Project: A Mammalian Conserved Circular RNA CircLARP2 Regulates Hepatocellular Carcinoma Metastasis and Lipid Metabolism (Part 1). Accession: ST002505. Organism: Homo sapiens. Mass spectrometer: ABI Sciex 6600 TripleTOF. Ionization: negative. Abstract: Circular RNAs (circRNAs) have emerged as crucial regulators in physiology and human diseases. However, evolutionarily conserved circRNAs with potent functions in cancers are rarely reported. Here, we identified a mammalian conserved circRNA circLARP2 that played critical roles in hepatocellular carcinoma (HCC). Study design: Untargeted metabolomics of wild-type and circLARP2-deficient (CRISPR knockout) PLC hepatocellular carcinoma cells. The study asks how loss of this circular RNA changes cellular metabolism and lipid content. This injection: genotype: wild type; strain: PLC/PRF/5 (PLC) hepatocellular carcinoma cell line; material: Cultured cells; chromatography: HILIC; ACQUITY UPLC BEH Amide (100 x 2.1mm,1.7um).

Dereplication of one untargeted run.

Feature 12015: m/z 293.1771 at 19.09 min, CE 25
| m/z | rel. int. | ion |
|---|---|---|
| 89.0237 | 46 |  |
| 91.0628 | 5 |  |
| 112.9847 | 7 |  |
| 113.9252 | 7 |  |
| 156.8952 | 5 |  |
| 157.0111 | 45 |  |
| 220.1465 | 12 |  |
| 221.1556 | 58 | C14H21O2- (loss of C3H4O2) |
| 235.1109 | 6 |  |
| 236.1059 | 100 | C13H16O4-• |
| 293.1791 | 45 | C17H25O4- (precursor) |
ID: C17H25O4-; most likely C17H26O4 as [M-H]-. No structure assigned. Confidence 0.97.

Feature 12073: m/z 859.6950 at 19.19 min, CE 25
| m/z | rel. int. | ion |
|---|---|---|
| 168.0427 | 27 | C4H11NO4P- |
| 417.4783 | 21 |  |
| 475.9605 | 22 |  |
| 618.1409 | 20 |  |
| 799.6702 | 100 | C46H92N2O6P- (loss of C2H4O2) |
ID: [M+HCOO]- of SM 42:1;O2, C47H95N2O6P (rule-based lipid annotation).

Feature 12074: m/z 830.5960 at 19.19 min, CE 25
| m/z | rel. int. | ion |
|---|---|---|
| 214.1227 | 34 | C7H21NO4P- |
| 214.1442 | 43 |  |
| 281.2509 | 100 |  |
| 450.1765 | 20 |  |
| 520.8870 | 16 |  |
| 624.3096 | 18 |  |
| 651.9930 | 22 |  |
| 678.4408 | 16 |  |
| 706.7493 | 17 |  |
| 770.5743 | 29 | C43H81NO8P- (loss of C2H4O2) |
ID: Fragments are those of a phosphatidylcholine. Mass fits PC 18:1_18:1, C44H84NO8P, as [M+HCOO]-.

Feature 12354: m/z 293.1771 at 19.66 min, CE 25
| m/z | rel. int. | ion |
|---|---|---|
| 89.0236 | 44 |  |
| 92.9268 | 6 |  |
| 107.9947 | 6 |  |
| 112.9852 | 5 |  |
| 151.1079 | 5 |  |
| 156.8951 | 10 |  |
| 157.0113 | 54 |  |
| 162.0656 | 5 |  |
| 208.0644 | 6 |  |
| 220.1473 | 13 | C14H20O2-• |
| 221.1553 | 64 | C14H21O2- (loss of C3H4O2) |
| 221.2658 | 6 |  |
| 224.9907 | 6 |  |
| 236.1061 | 100 | C13H16O4-• |
| 293.1783 | 57 | C17H25O4- (precursor) |
ID: C17H25O4-; most likely C17H26O4 as [M-H]-. No structure assigned. Confidence 0.97.

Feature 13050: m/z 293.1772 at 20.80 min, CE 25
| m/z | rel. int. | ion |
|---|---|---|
| 84.0360 | 6 |  |
| 87.0081 | 5 | C3H3O3- |
| 89.0238 | 56 | C3H5O3- |
| 92.9275 | 10 |  |
| 112.9849 | 7 |  |
| 156.8944 | 8 |  |
| 157.0116 | 53 |  |
| 164.9268 | 9 |  |
| 218.7553 | 6 |  |
| 220.1480 | 20 | C14H20O2-• |
| 221.1549 | 61 | C14H21O2- (loss of C3H4O2) |
| 236.1056 | 100 | C13H16O4-• |
| 293.1785 | 56 | C17H25O4- (precursor) |
ID: C17H25O4-; most likely C17H26O4 as [M-H]-. No structure assigned. Confidence 0.97.

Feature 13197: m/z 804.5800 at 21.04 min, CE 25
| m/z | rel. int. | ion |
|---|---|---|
| 120.1068 | 14 |  |
| 165.9175 | 13 |  |
| 217.9310 | 14 |  |
| 255.2341 | 27 | C16H31O2- |
| 281.2499 | 100 | C18H33O2- |
| 342.7787 | 15 |  |
| 744.5640 | 22 |  |
ID: [M+HCOO]- of PC 34:1, C42H82NO8P. Confidence 0.93.
